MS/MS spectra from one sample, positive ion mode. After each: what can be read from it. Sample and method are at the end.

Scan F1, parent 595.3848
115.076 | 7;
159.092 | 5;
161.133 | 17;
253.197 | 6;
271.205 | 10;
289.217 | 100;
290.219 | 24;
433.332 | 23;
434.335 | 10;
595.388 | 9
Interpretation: Likely formula C33H54O9 ([M+H]+, ion C33H55O9+). Likely class: Steroids and steroid derivatives. Estimated probability 0.93. RT 258 s.
Peaks:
- m/z 115.076 C6H11O2+
- m/z 161.133 C12H17+
- m/z 253.197 C19H25+
- m/z 289.217 C19H29O2+
- m/z 433.332 C27H45O4+
- m/z 595.388 C33H55O9+ precursor

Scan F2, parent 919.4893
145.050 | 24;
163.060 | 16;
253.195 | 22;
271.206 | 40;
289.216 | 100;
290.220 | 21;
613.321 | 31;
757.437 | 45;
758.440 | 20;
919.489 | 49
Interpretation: Composition C45H75O19+; not identified further. Likely class: Steroids and steroid derivatives. Estimated probability 0.95. RT 259 s.
Peaks:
- m/z 145.050 C6H9O4+
- m/z 163.060 C6H11O5+
- m/z 253.195 C19H25+
- m/z 271.206 C19H27O+
- m/z 289.216 C19H29O2+
- m/z 613.321 C31H49O12+
- m/z 757.437 C39H65O14+
- m/z 919.489 C45H75O19+ precursor

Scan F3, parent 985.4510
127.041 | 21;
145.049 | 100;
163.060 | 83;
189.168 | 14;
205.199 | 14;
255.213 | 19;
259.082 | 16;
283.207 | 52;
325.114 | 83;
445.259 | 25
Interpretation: Likely formula C44H72O24 ([M+H]+, ion C44H73O24+). Estimated probability 0.92. RT 274 s.
Peaks:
- m/z 145.049 C6H9O4+
- m/z 163.060 C6H11O5+
- m/z 255.213 C19H27+
- m/z 259.082 C11H15O7+
- m/z 283.207 C20H27O+
- m/z 325.114 C12H21O10+
- m/z 445.259 C26H37O6+
Chance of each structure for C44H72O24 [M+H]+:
- CC1(C(=O)OC2OC(CO)C(O)C(O)C2O)CCCC2(C)C3CCC4(OC5OC(CO)C(O)C(OC6OC(CO)C(O)C(O)C6O)C5OC5OC(CO)C(O)C(O)C5O)CC3(CCC12)CC4(C)O, p=23%
- CC1(C(=O)OC2OC(CO)C(O)C(O)C2OC2OC(CO)C(O)C(O)C2O)CCCC2(C)C3CCC4(OC5OC(CO)C(O)C(O)C5OC5OC(CO)C(O)C(O)C5O)CC3(CCC12)CC4(C)O (in silico), p=3%
- other, p=74%

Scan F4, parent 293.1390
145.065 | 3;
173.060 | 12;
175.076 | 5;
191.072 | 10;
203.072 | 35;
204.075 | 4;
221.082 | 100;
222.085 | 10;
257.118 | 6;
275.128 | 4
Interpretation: Composition C16H21O5+; not identified further. Likely class: Benzopyrans. Estimated probability 1.00. RT 276 s.
Peaks:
- m/z 173.060 C11H9O2+
- m/z 175.076 C11H11O2+
- m/z 191.072 C11H11O3+
- m/z 203.072 C12H11O3+ (loss of C4H10O2)
- m/z 221.082 C12H13O4+ (loss of C4H8O)
- m/z 257.118 C16H17O3+ (loss of 2 H2O)
- m/z 275.128 C16H19O4+ (loss of H2O)
Chance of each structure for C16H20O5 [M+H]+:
- Coriandrone B, COc1cc2c(c3c1CC(O)C(C)(C)O3)C(=O)OC(C)C2, p=15%
- C=C(C)C(O)Cc1c(OC)cc2c(c1O)C(=O)OC(C)C2, p=7%
- COc1cc2c(c(O)c1CC1OC1(C)C)C(=O)OC(C)C2 (in silico), p=5%
- Coriandrone A, COc1cc2c(c3c1CC(C(C)(C)O)O3)C(=O)OC(C)C2, p=5%
- other, p=68%

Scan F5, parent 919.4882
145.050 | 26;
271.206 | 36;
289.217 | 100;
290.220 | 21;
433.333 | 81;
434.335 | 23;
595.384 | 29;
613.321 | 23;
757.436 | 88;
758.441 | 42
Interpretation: Composition C45H75O19+; not identified further. Likely class: Steroids and steroid derivatives. Estimated probability 0.95. RT 290 s.
Peaks:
- m/z 145.050 C6H9O4+
- m/z 271.206 C19H27O+
- m/z 289.217 C19H29O2+
- m/z 433.333 C27H45O4+
- m/z 595.384 C33H55O9+
- m/z 757.436 C39H65O14+

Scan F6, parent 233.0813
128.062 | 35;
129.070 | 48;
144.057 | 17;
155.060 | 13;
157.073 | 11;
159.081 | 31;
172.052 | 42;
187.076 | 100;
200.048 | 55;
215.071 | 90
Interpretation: Composition C13H13O4+; not identified further. Estimated probability 1.00. RT 291 s.
Peaks:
- m/z 128.062 C10H8+•
- m/z 129.070 C10H9+
- m/z 144.057 C10H8O+•
- m/z 159.081 C11H11O+ (loss of C2H2O3)
- m/z 172.052 C11H8O2+•
- m/z 187.076 C12H11O2+ (loss of CH2O2)
- m/z 200.048 C12H8O3+•
- m/z 215.071 C13H11O3+ (loss of H2O)

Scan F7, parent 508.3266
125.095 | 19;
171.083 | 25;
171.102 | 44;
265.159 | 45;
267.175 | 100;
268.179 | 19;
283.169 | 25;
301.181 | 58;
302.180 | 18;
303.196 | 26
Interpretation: Likely formula C28H42O7 ([M+NH4]+, ion C28H46NO7+). Likely class: Steroids and steroid derivatives. Estimated probability 0.96. RT 306 s.
Peaks:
- m/z 171.102 C9H15O3+
- m/z 265.159 C19H21O+
- m/z 267.175 C19H23O+
- m/z 301.181 C19H25O3+
- m/z 303.196 C19H27O3+

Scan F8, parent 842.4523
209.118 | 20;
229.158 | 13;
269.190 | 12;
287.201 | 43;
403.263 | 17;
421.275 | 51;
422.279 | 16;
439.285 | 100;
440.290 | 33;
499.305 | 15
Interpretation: Likely formula C42H64O16 ([M+NH4]+, ion C42H68NO16+). Likely class: Steroids and steroid derivatives. Estimated probability 0.98. RT 307 s.
Peaks:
- m/z 209.118 C12H17O3+
- m/z 229.158 C16H21O+
- m/z 287.201 C19H27O2+
- m/z 403.263 C28H35O2+
- m/z 421.275 C28H37O3+
- m/z 439.285 C28H39O4+

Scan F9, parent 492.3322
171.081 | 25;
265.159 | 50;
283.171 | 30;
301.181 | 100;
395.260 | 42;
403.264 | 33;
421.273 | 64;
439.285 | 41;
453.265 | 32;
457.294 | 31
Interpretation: Likely formula C28H42O6 ([M+NH4]+, ion C28H46NO6+). Likely class: Steroids and steroid derivatives. Estimated probability 0.97. RT 323 s.
Peaks:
- m/z 171.081 C12H11O+
- m/z 265.159 C19H21O+
- m/z 301.181 C19H25O3+
- m/z 395.260 C26H35O3+ (loss of C2H11NO3)
- m/z 403.264 C28H35O2+ (loss of H11NO4)
- m/z 421.273 C28H37O3+ (loss of H9NO3)
- m/z 439.285 C28H39O4+ (loss of 2 H2O + NH3)
- m/z 457.294 C28H41O5+ (loss of H2O + NH3)

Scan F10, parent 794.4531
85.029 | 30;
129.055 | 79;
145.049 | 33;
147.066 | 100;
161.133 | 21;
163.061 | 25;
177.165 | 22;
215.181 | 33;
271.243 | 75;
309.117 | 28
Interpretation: Composition C38H68NO16+; not identified further. Likely class: Prenol lipids. Estimated probability 0.98. RT 324 s.
Peaks:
- m/z 85.029 C4H5O2+
- m/z 129.055 C6H9O3+
- m/z 147.066 C6H11O4+
- m/z 161.133 C12H17+
- m/z 163.061 C6H11O5+
- m/z 177.165 C13H21+
- m/z 215.181 C16H23+
- m/z 271.243 C20H31+
- m/z 309.117 C22H15NO+•

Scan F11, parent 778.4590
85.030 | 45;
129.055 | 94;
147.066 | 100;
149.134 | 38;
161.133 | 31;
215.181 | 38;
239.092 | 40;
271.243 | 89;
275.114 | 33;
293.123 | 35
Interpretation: Likely formula C38H64O15 ([M+NH4]+, ion C38H68NO15+). Likely class: Prenol lipids. Estimated probability 0.99. RT 341 s.
Peaks:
- m/z 85.030 C4H5O2+
- m/z 129.055 C6H9O3+
- m/z 147.066 C6H11O4+
- m/z 149.134 C11H17+
- m/z 161.133 C12H17+
- m/z 215.181 C16H23+
- m/z 239.092 C12H15O5+
- m/z 271.243 C20H31+
- m/z 275.114 C12H19O7+
- m/z 293.123 C12H21O8+

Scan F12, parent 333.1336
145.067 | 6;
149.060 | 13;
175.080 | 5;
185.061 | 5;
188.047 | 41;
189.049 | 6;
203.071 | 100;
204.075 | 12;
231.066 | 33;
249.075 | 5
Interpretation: Likely formula C18H20O6 ([M+H]+, ion C18H21O6+). Estimated probability 0.97. RT 374 s.
Peaks:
- m/z 149.060 C9H9O2+
- m/z 185.061 C12H9O2+
- m/z 188.047 C11H8O3+•
- m/z 203.071 C12H11O3+
- m/z 231.066 C13H11O4+

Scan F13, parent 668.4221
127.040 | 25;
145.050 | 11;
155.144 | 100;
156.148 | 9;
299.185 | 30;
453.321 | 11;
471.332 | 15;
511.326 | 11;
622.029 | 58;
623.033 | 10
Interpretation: Likely formula C32H58O13 ([M+NH4]+, ion C32H62NO13+). Likely class: Saccharolipids. Estimated probability 0.99. RT 463 s.
Peaks:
- m/z 127.040 C6H7O3+
- m/z 145.050 C6H9O4+
- m/z 155.144 C10H19O+
- m/z 299.185 C16H27O5+
- m/z 471.332 C26H47O7+
Chance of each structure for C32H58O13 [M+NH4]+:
- CCCCCCCCCC(=O)OC1C(OC2(CO)OC(CO)C(O)C2O)OC(CO)C(O)C1OC(=O)CCCCCCCCC (in silico), p=8%
- CCCCCCCCCC(=O)OCC1(OC2OC(CO)C(O)C(O)C2O)OC(CO)C(O)C1OC(=O)CCCCCCCCC, p=4%
- other, p=88%

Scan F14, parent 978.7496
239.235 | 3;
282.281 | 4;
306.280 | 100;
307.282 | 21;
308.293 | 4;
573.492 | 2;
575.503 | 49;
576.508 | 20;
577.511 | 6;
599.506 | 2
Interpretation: Likely formula C57H104NO9P ([M+H]+, ion C57H105NO9P+). Likely class: Glycerophospholipids. Estimated probability 0.99. RT 559 s.
Peaks:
- m/z 282.281 C18H36NO+
- m/z 306.280 C20H36NO+
- m/z 575.503 C37H67O4+
Chance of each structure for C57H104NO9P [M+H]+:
- CCCCCC=CCC=CCCCCCCCC(=O)NCCOP(=O)(O)OCC(COC(=O)CCCCCCCCCCCCCCC)OC(=O)CCCCCCCC=CCC=CCCCCC, p=45%
- CCCCCC=CCC=CCCCCCCCC(=O)NCCOP(=O)(O)OCC(COC(=O)CCCCCCCC=CCC=CCCCCC)OC(=O)CCCCCCCCCCCCCCC, p=25%
- other, p=30%

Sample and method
Source given for the study: food metagenome
MS platform: maXis
Extract: ethanol-water
Method: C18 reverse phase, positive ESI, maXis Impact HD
Material: food
Dataset: GFOP - Food - Plate1-26;28
